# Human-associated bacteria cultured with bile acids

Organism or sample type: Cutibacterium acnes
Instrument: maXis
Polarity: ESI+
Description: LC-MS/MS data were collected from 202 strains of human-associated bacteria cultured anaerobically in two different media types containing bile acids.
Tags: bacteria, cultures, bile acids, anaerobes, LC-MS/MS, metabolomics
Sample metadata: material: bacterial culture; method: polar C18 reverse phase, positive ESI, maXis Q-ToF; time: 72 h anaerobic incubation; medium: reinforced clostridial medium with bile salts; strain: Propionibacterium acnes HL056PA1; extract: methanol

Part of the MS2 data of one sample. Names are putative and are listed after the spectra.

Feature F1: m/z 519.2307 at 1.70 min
215.1391:9999(C10H19N2O3+) 259.0923:5004(C10H15N2O6+) 86.0960:4665(C5H12N+) 241.0837:3261(C13H11N3O2+•) 102.0548:3198(C4H8NO2+)
197.1295:2705(C10H17N2O2+) 148.0611:2010(C5H10NO4+) 130.0503:1686(C5H8NO3+) 263.1769:1279(C15H23N2O2+) 277.1028:1203(C10H17N2O7+)
216.1430:1116 243.1315:1111 84.0437:1089(C4H6NO+) 230.1395:775(C11H20NO4+) 242.0820:770(C14H12NO3+)
438.2220:726 198.1358:721 260.0921:536(C14H14NO4+) 225.1259:520 244.1359:520
247.1817:488(C15H23N2O+) 128.0895:477 212.1309:466 303.1397:466(C9H23N2O9+) 302.1394:461
378.1141:455(C13H20N3O10+) 116.0674:434 164.1022:434(C5H14N3O3+) 291.1676:434 129.0623:423
131.0580:423 167.0838:406 275.1744:401(C16H23N2O2+) 240.1325:396 407.1162:390
214.1391:374
Feature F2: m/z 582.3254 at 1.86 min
129.1018:9999(C6H13N2O+) 215.1385:4362(C10H19N2O3+) 582.3242:3916(C26H44N7O8+ (precursor)) 84.0796:1628 240.1349:1273(C11H18N3O3+)
465.2469:704 130.1057:690 216.1419:650 343.2337:612(C16H31N4O4+) 351.1654:558(C16H23N4O5+)
564.3154:394 325.2239:363 565.3043:356 454.2248:305 129.0665:300
396.1825:233 333.1542:204 330.1444:198 195.1133:195 240.1034:193
159.0798:186 195.0780:181 244.1300:181 368.1943:177 267.1548:175
254.1512:171 181.1391:167 213.0968:158 369.1942:158 348.1555:152
131.1100:150 447.2325:145 437.2450:140 350.1827:129 449.2095:127
167.0806:120
Feature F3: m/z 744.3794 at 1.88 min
690.3478:9999(C43H46F2N3O3+ (3 H2O lost)) 744.3828:6825(C43H52F2N3O6+ (precursor)) 660.3429:5151 476.2100:3420 446.2112:3259
661.3400:2854 215.1394:2829(C10H19N2O3+) 691.3519:2644 726.3713:2595(C43H50F2N3O5+ (H2O lost)) 727.3790:2484(C43H51F2N3O5+•)
129.1015:2202(C6H13N2O+) 430.2033:2091 458.2002:2091 622.0433:1648 179.1170:1488(C10H15N2O+)
708.3643:1488(C43H48F2N3O4+ (2 H2O lost)) 582.3181:1402 574.2847:1328 692.3492:1304 448.2128:1242
726.3336:1205 477.2193:1168 494.2255:1107 216.1440:1095 171.1096:996
114.0634:898 367.1495:873 447.2185:836 451.2434:799 418.2044:787
237.1291:762 321.1175:762 207.1196:726(C10H17F2O2+) 737.0656:726 676.3027:713
191.1085:701(C9H16FO3+)
Feature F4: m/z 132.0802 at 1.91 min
117.0567:9999(C8H7N+•) 130.0657:4682 132.0796:3181(C9H10N+ (precursor)) 115.0546:2497(C9H7+ (NH3 lost)) 103.0541:2213(C8H7+ (CH3N lost))
90.0469:1804(C7H6+•) 105.0703:1747(C8H9+ (HCN lost)) 77.0383:1054(C6H5+ (C3H5N lost)) 79.0551:978(C6H7+ (C3H3N lost)) 118.0604:617
116.0634:598 100.9443:427 82.0639:418 78.9959:389 85.0512:389
88.9521:370 95.0471:370 108.9126:370 102.0477:323 89.0360:313
92.0495:313 105.0449:266 114.0403:228
Feature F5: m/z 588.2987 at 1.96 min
187.1080:9999(C8H15N2O3+) 285.1190:9628 303.1305:9467(C11H19N4O6+) 202.0815:7709(C7H12N3O4+) 268.0916:4392
257.1223:2683(C9H21O8+) 275.1366:2347 286.1190:2324(C15H16N3O3+) 188.0698:2012(C11H10NO2+) 174.0866:1976(C6H12N3O3+)
258.1252:1572(C16H18O3+•) 129.1021:1272(C6H13N2O+) 198.0890:1225 384.1913:1133(C21H26N3O4+) 332.0816:1029
240.0968:1017 356.1871:983 276.1334:936(C14H18N3O3+) 173.1227:901 357.1859:901
366.1775:901 272.0600:890 129.0657:867(C5H9N2O2+) 203.0828:821 307.1462:821
351.1470:821(C7H23N6O10+) 301.1263:809 105.0686:798 374.1960:786 227.0970:774
159.0722:740 241.0995:740 273.9143:740 410.2036:716 155.1145:705
339.1670:705(C15H23N4O5+)
Feature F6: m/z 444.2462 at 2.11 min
230.1138:9999(C9H16N3O4+) 244.1303:5527 147.0765:3667(C5H11N2O3+) 213.0859:2927 133.0607:2644(C4H9N2O3+)
86.0960:1915(C5H12N+) 173.1288:1487(C8H17N2O2+) 231.1146:1455 185.1643:1053(C10H21N2O+) 130.0471:898
227.1014:698 171.0774:625(C7H11N2O3+) 84.0424:584 174.1312:575 87.0999:538
214.0929:538 115.0881:497 148.0750:470(C9H10NO+) 245.1286:460 358.1391:456
311.1272:447 86.0620:442 127.0860:442(C6H11N2O+) 166.0910:442 85.0850:438
129.1015:424(C6H13N2O+) 188.0744:415 129.0621:406 301.1188:406(C16H17N2O4+) 120.0657:397
165.0655:392 175.0824:388 212.1051:383 138.0542:374 167.0829:374
186.1693:365
Feature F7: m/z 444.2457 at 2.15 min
244.1295:9999(C10H18N3O4+) 147.0760:5283(C5H11N2O3+) 230.1129:2541(C9H16N3O4+) 86.0959:1979(C5H12N+) 173.1279:1676(C8H17N2O2+)
245.1317:1361 227.1009:1267 130.0489:1183(C5H8NO3+) 213.0883:828 185.1669:715
148.0792:651 133.0609:500(C4H9N2O3+) 87.1000:367 174.1319:263 115.0858:260
226.1239:256 84.0446:242 102.0542:242 231.1154:240 198.1256:235
166.0867:231 101.0682:226 165.0669:226 128.1056:222 228.1064:219
127.0855:208 120.0829:179 242.1209:158 197.0975:152 196.0594:147
297.1184:147 183.1452:142 335.1788:142 350.1272:140 185.1318:136
442.2449:134
Feature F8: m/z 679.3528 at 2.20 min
436.2318:9999 679.3518:9291(C29H47N10O9+ (precursor)) 266.1245:6718 244.1292:6147 408.2367:4394
323.1457:4196 305.1361:3164 437.2356:3164 110.0715:3056(C5H8N3+) 155.0932:2876(C6H11N4O+)
249.0968:2020 186.0872:1603(C7H12N3O3+) 409.2342:1163 271.1790:938 299.1728:889
324.1466:843 267.1327:835 248.1149:830(C11H14N5O2+) 127.0865:705(C6H11N2O+) 147.0786:583
357.2114:583 542.2910:583(C23H40N7O8+) 644.3287:547 187.0703:516 401.1927:516
245.1316:462 373.1957:462 138.0623:440 662.3370:431 288.1048:413
420.1952:413 357.1822:399 438.2366:399 221.1035:391 227.1038:386
457.2043:386

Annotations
F1 (519.2307): Ion C21H35N4O11+, likely [M+H]+ of C21H34N4O11; structure open. Likely class: Polypeptides.
Chance of each structure for C21H34N4O11 [M+H]+: CC(C)CC(NC(=O)C(N)CCC(=O)O)C(=O)NC(CCC(=O)O)C(=O)NC(CCC(=O)O)C(=O)O (in silico) (0.15); not listed (0.85)
F2 (582.3254): Ion C26H44N7O8+, likely [M+H]+ of C26H43N7O8; structure open. Likely class: Polypeptides.
F3 (744.3794): Formula only (level 4): C43H51F2N3O6, [M+H]+.
F4 (132.0802): Ion formula C9H10N+; adduct and structure open. May be an in-source fragment.
F5 (588.2987): Ion C24H42N7O10+, likely [M+H]+ of C24H41N7O10; structure open. Likely class: Carboxylic acids and derivatives.
F6 (444.2462): Ion C19H34N5O7+, likely [M+H]+ of C19H33N5O7; structure open.
F7 (444.2457): Ion C19H34N5O7+, likely [M+H]+ of C19H33N5O7; structure open.
Chance of each structure for C19H33N5O7 [M+H]+: CCC(C)C(NC(=O)C(N)CO)C(=O)N1CCCC1C(=O)NC(CCC(N)=O)C(=O)O (in silico) (0.13); CC(C)CC(NC(=O)C(N)CO)C(=O)N1CCCC1C(=O)NC(CCC(N)=O)C(=O)O (in silico) (0.06); not listed (0.81)
F8 (679.3528): Ion C29H47N10O9+, likely [M+H]+ of C29H46N10O9; structure open. Likely class: Polypeptides. (p = 0.99).
Chance of each structure for C29H46N10O9 [M+H]+: CC(C)CC(NC(=O)CNC(=O)C(CCC(N)=O)NC(=O)C(N)Cc1cnc[nH]1)C(=O)N1CCCC1C(=O)NC(CCC(N)=O)C(=O)O (0.46); CCC(C)C(NC(=O)CNC(=O)C(CCC(N)=O)NC(=O)C(N)Cc1cnc[nH]1)C(=O)N1CCCC1C(=O)NC(CCC(N)=O)C(=O)O (in silico) (0.05); not listed (0.49)
